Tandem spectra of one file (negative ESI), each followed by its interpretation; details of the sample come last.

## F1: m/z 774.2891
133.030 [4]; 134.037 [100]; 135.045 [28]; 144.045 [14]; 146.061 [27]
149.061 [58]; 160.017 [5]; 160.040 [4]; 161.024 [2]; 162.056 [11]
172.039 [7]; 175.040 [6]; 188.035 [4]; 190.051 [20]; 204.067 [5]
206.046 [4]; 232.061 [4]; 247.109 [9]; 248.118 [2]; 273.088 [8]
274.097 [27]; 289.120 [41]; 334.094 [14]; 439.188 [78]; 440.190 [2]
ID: Not annotated. CE 27.5.

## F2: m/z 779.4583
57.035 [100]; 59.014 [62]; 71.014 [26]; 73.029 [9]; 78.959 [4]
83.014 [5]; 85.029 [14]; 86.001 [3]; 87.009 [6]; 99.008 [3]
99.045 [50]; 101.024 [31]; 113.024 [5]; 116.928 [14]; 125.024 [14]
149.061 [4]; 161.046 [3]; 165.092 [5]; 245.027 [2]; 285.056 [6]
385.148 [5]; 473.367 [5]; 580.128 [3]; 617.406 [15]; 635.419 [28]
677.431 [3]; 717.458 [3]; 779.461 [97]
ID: C42H67O13-; most likely C42H68O13 as [M-H]-. No structure assigned. (p = 0.99). CE 27.5.
Assigned peaks: 779.461 = precursor; 617.406 = C36H57O8-; 165.092 = C10H13O2-; 125.024 = C6H5O3-; 113.024 = C5H5O3-; 101.024 = C4H5O3-; 99.045 = C5H7O2-; 87.009 = C3H3O3-; 85.029 = C4H5O2-; 83.014 = C4H3O2-; 73.029 = C3H5O2-; 71.014 = C3H3O2-; 59.014 = C2H3O2-; 57.035 = C3H5O-

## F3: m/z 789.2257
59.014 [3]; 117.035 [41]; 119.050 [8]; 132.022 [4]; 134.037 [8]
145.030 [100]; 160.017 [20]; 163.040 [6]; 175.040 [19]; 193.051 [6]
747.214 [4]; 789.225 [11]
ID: C37H41O19-; most likely C37H42O19 as [M-H]-. No structure assigned. Class: Carboxylic acids and derivatives. (p = 0.98). CE 27.5.
Chance of each structure for C37H42O19 [M-H]-: COc1cc(C=CC(=O)OCC2OC(COC(C)=O)(OC3OC(COC(C)=O)C(O)C(O)C3OC(C)=O)C(OC(=O)C=Cc3ccc(O)cc3)C2O)ccc1O (in silico): 7%; COc1cc(C=CC(=O)OCC2OC(CO)(OC3OC(COC(C)=O)C(OC(C)=O)C(O)C3OC(C)=O)C(OC(=O)C=Cc3ccc(O)cc3)C2O)ccc1O (in silico): 4%; something else: 89%
Assigned peaks: 789.225 = precursor; 747.214 = C35H39O18- (loss of C2H2O); 193.051 = C10H9O4-; 175.040 = C10H7O3-; 163.040 = C9H7O3-; 145.030 = C9H5O2-; 119.050 = C8H7O-; 117.035 = C8H5O-

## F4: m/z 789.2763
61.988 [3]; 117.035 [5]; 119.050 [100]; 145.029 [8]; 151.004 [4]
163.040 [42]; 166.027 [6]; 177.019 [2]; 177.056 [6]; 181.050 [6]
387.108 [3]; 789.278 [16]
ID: C42H45O15-; most likely C42H46O15 as [M-H]-. No structure assigned. Class: Furanoid lignans. (p = 0.91). CE 27.5.
Chance of each structure for C42H46O15 [M-H]-: COc1cc(C(O)C(COC(=O)C=Cc2ccc(O)cc2)Oc2c(OC)cc(C3OCC4C(c5cc(OC)c(O)c(OC)c5)OCC34)cc2OC)cc(OC)c1O (in silico): 12%; COc1cc(C(OC(=O)C=Cc2ccc(O)cc2)C(CO)Oc2c(OC)cc(C3OCC4C(c5cc(OC)c(O)c(OC)c5)OCC34)cc2OC)cc(OC)c1O (in silico): 6%; something else: 82%
Assigned peaks: 789.278 = precursor; 181.050 = C9H9O4-; 177.056 = C10H9O3-; 163.040 = C9H7O3-; 145.029 = C9H5O2-; 119.050 = C8H7O-; 117.035 = C8H5O-

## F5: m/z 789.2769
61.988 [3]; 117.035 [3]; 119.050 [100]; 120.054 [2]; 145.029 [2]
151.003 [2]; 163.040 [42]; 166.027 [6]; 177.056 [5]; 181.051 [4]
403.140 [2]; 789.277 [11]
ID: C42H45O15-; most likely C42H46O15 as [M-H]-. No structure assigned. Class: Furanoid lignans. (p = 0.91). CE 27.5.
Chance of each structure for C42H46O15 [M-H]-: COc1cc(C(O)C(COC(=O)C=Cc2ccc(O)cc2)Oc2c(OC)cc(C3OCC4C(c5cc(OC)c(O)c(OC)c5)OCC34)cc2OC)cc(OC)c1O (in silico): 12%; COc1cc(C(OC(=O)C=Cc2ccc(O)cc2)C(CO)Oc2c(OC)cc(C3OCC4C(c5cc(OC)c(O)c(OC)c5)OCC34)cc2OC)cc(OC)c1O (in silico): 6%; something else: 82%
Assigned peaks: 789.277 = precursor; 181.051 = C9H9O4-; 177.056 = C10H9O3-; 163.040 = C9H7O3-; 119.050 = C8H7O-

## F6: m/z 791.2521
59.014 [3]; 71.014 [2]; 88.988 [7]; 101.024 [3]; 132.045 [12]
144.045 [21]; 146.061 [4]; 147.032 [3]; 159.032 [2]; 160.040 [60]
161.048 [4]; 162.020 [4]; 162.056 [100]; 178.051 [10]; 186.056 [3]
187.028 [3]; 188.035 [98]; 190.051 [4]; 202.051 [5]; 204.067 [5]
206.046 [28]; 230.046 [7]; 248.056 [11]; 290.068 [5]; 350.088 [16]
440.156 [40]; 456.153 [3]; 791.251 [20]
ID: Not annotated. CE 27.5.

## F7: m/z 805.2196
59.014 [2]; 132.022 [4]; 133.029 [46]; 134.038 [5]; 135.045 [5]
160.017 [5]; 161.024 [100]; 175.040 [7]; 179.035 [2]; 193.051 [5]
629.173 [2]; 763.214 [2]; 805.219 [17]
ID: C37H41O20-; most likely C37H42O20 as [M-H]-. No structure assigned. Class: Carboxylic acids and derivatives. (p = 0.98). CE 27.5.
Assigned peaks: 805.219 = precursor; 193.051 = C10H9O4-; 175.040 = C10H7O3-; 161.024 = C9H5O3-; 135.045 = C8H7O2-; 133.029 = C8H5O2-

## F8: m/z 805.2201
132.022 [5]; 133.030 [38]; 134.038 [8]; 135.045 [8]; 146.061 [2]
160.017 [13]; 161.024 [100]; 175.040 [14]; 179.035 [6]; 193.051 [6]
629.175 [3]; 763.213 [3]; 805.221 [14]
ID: C37H41O20-; most likely C37H42O20 as [M-H]-. No structure assigned. Class: Carboxylic acids and derivatives. (p = 0.98). CE 27.5.
Assigned peaks: 805.221 = precursor; 193.051 = C10H9O4-; 179.035 = C9H7O4-; 175.040 = C10H7O3-; 161.024 = C9H5O3-; 135.045 = C8H7O2-; 133.030 = C8H5O2-

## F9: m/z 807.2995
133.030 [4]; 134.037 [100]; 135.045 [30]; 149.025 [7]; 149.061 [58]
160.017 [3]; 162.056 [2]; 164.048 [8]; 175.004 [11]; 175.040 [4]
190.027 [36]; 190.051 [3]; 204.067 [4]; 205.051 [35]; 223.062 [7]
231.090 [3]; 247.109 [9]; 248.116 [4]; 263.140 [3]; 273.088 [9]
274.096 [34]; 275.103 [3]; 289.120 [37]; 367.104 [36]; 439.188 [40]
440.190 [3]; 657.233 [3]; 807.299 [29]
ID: No annotation. CE 27.5.

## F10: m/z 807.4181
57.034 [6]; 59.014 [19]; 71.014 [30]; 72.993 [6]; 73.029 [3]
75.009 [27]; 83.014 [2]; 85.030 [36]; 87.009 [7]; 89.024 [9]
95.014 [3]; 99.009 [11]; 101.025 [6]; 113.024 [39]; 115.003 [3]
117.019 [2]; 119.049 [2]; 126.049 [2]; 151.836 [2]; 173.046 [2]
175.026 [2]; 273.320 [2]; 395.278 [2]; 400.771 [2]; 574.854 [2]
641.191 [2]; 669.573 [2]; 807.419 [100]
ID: C42H63O15-; most likely C42H64O15 as [M-H]-. No structure assigned. (p = 0.96). CE 27.5.
Assigned peaks: 807.419 = precursor; 395.278 = C23H39O5-; 173.046 = C7H9O5-; 119.049 = C8H7O-; 117.019 = C4H5O4-; 115.003 = C4H3O4-; 113.024 = C5H5O3-; 101.025 = C4H5O3-; 99.009 = C4H3O3-; 95.014 = C5H3O2-; 89.024 = C3H5O3-; 87.009 = C3H3O3-; 85.030 = C4H5O2-; 83.014 = C4H3O2-; 75.009 = C2H3O3-; 73.029 = C3H5O2-; 72.993 = C2HO3-; 71.014 = C3H3O2-; 59.014 = C2H3O2-; 57.034 = C3H5O-

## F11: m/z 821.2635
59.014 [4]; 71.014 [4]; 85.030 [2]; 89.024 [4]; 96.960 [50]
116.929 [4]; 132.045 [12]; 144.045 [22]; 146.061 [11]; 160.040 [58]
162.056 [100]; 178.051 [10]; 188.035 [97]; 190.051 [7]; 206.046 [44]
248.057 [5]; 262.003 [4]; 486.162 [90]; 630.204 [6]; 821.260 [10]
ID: No annotation. CE 27.5.

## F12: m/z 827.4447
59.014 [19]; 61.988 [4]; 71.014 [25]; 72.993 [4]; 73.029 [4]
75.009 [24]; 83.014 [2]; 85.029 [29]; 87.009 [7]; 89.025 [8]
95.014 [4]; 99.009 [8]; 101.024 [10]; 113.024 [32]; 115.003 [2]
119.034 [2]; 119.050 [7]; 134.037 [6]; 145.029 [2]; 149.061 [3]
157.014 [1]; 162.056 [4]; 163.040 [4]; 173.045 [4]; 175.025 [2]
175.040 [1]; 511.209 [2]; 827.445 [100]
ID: The ion is C42H67O16-. (p = 0.99). CE 27.5.
Assigned peaks: 827.445 = precursor; 175.040 = C10H7O3-; 175.025 = C6H7O6-; 173.045 = C7H9O5-; 163.040 = C9H7O3-; 157.014 = C6H5O5-; 149.061 = C9H9O2-; 145.029 = C9H5O2-; 134.037 = C8H6O2-•; 119.050 = C8H7O-; 119.034 = C4H7O4-; 115.003 = C4H3O4-; 113.024 = C5H5O3-; 101.024 = C4H5O3-; 99.009 = C4H3O3-; 95.014 = C5H3O2-; 89.025 = C3H5O3-; 87.009 = C3H3O3-; 85.029 = C4H5O2-; 83.014 = C4H3O2-; 75.009 = C2H3O3-; 73.029 = C3H5O2-; 72.993 = C2HO3-; 71.014 = C3H3O2-; 59.014 = C2H3O2-

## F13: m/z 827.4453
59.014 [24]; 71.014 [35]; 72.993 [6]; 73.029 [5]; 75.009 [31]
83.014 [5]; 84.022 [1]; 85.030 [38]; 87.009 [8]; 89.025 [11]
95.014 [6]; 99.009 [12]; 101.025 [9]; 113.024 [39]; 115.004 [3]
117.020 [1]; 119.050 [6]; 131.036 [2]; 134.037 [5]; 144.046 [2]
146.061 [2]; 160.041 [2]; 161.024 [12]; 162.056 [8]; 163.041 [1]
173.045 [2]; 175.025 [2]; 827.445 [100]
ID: C42H67O16-; most likely C42H68O16 as [M-H]-. No structure assigned. (p = 0.98). CE 27.5.
Assigned peaks: 827.445 = precursor; 175.025 = C6H7O6-; 173.045 = C7H9O5-; 161.024 = C9H5O3-; 134.037 = C8H6O2-•; 119.050 = C8H7O-; 115.004 = C4H3O4-; 113.024 = C5H5O3-; 101.025 = C4H5O3-; 99.009 = C4H3O3-; 95.014 = C5H3O2-; 89.025 = C3H5O3-; 87.009 = C3H3O3-; 85.030 = C4H5O2-; 83.014 = C4H3O2-; 75.009 = C2H3O3-; 73.029 = C3H5O2-; 72.993 = C2HO3-; 71.014 = C3H3O2-; 59.014 = C2H3O2-

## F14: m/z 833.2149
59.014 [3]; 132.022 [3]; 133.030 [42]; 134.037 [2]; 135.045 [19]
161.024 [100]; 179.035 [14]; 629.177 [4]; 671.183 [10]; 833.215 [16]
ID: C38H41O21-; most likely C38H42O21 as [M-H]-. No structure assigned. Class: Carboxylic acids and derivatives. (p = 0.98). CE 27.5.
Chance of each structure for C38H42O21 [M-H]-: CC(=O)OCC1OC(OC2(COC(C)=O)OC(COC(=O)C=Cc3ccc(O)c(O)c3)C(O)C2OC(=O)C=Cc2ccc(O)c(O)c2)C(OC(C)=O)C(O)C1OC(C)=O (in silico): 13%; CC(=O)OCC1OC(OC2(COC(C)=O)OC(COC(=O)C=Cc3ccc(O)c(O)c3)C(O)C2OC(=O)C=Cc2ccc(O)c(O)c2)C(OC(C)=O)C(OC(C)=O)C1O (in silico): 6%; something else: 81%
Assigned peaks: 833.215 = precursor; 671.183 = C29H35O18-; 179.035 = C9H7O4-; 161.024 = C9H5O3-; 135.045 = C8H7O2-; 133.030 = C8H5O2-

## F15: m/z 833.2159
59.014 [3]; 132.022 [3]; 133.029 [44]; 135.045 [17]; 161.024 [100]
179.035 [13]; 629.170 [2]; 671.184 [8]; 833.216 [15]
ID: C38H41O21-; most likely C38H42O21 as [M-H]-. No structure assigned. Class: Carboxylic acids and derivatives. (p = 0.98). CE 27.5.
Chance of each structure for C38H42O21 [M-H]-: CC(=O)OCC1OC(OC2(COC(C)=O)OC(COC(=O)C=Cc3ccc(O)c(O)c3)C(O)C2OC(=O)C=Cc2ccc(O)c(O)c2)C(OC(C)=O)C(O)C1OC(C)=O (in silico): 13%; CC(=O)OCC1OC(OC2(COC(C)=O)OC(COC(=O)C=Cc3ccc(O)c(O)c3)C(O)C2OC(=O)C=Cc2ccc(O)c(O)c2)C(OC(C)=O)C(OC(C)=O)C1O (in silico): 6%; something else: 81%
Assigned peaks: 833.216 = precursor; 671.184 = C29H35O18-; 179.035 = C9H7O4-; 161.024 = C9H5O3-; 135.045 = C8H7O2-; 133.029 = C8H5O2-

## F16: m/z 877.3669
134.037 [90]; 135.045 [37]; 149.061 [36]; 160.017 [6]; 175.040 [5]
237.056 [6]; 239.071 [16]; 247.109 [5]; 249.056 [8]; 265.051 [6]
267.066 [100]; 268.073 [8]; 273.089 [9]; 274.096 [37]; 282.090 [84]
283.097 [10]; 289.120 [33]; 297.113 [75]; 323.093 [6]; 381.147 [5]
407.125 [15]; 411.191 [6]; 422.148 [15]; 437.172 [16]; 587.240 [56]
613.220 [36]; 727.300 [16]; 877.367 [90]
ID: Not annotated. CE 27.5.

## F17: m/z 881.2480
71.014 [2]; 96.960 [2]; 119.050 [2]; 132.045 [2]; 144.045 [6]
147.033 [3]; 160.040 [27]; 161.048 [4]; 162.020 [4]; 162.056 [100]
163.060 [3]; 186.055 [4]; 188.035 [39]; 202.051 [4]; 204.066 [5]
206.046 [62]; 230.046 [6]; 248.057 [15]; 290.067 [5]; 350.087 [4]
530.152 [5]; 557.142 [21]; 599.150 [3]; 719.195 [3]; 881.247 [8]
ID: Unassigned. CE 27.5.

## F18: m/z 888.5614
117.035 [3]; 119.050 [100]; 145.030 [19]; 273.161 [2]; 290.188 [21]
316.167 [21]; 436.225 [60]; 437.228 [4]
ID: No confident match or formula. CE 27.5.

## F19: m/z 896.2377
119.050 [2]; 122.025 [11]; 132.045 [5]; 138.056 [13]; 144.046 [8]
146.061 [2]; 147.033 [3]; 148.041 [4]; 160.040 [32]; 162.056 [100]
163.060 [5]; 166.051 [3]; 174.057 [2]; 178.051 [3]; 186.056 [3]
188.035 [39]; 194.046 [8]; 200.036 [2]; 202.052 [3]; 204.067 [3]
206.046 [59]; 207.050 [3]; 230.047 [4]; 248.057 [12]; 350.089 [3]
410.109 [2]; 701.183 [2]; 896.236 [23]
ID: Unknown. CE 27.5.

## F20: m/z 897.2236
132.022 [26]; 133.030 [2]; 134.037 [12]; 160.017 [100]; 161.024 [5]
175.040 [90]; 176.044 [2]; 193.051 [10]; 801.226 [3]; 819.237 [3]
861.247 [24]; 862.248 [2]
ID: C40H46ClO21-; most likely C40H46O21 as [M+Cl]-. No structure assigned. Class: Carboxylic acids and derivatives. (p = 0.93). CE 27.5.
Chance of each structure for C40H46O21 [M+Cl]-: COc1cc(C=CC(=O)OCC2OC(COC(C)=O)(OC3OC(COC(C)=O)C(OC(C)=O)C(O)C3OC(C)=O)C(OC(=O)C=Cc3ccc(O)c(OC)c3)C2O)ccc1O: 10%; COc1cc(C=CC(=O)OCC2OC(COC(C)=O)(OC3OC(COC(C)=O)C(OC(C)=O)C(OC(C)=O)C3O)C(OC(=O)C=Cc3ccc(O)c(OC)c3)C2O)ccc1O: 8%; COc1cc(C=CC(=O)OCC2OC(COC(C)=O)(OC3OC(COC(C)=O)C(O)C(OC(C)=O)C3OC(C)=O)C(OC(=O)C=Cc3ccc(O)c(OC)c3)C2O)ccc1O: 7%; something else: 75%
Assigned peaks: 861.247 = C40H45O21- (loss of HCl); 193.051 = C10H9O4-; 175.040 = C10H7O3-; 161.024 = C9H5O3-; 134.037 = C8H6O2-•

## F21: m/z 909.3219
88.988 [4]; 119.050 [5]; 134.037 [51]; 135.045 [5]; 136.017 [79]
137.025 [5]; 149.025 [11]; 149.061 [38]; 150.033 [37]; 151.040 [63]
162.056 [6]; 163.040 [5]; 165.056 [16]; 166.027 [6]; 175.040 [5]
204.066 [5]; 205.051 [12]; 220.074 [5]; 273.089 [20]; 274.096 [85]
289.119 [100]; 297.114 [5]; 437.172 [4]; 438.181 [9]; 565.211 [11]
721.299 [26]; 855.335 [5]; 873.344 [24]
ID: Unassigned. CE 27.5.

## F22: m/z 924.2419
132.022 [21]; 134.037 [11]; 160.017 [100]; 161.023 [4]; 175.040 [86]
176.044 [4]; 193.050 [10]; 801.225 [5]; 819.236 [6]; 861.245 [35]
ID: Unknown. CE 27.5.

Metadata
Species named by the depositors: Zea mays
MS platform: Q Exactive
Dataset: Reference metabolome of Zea mays, several tissues, redundant spectra removed
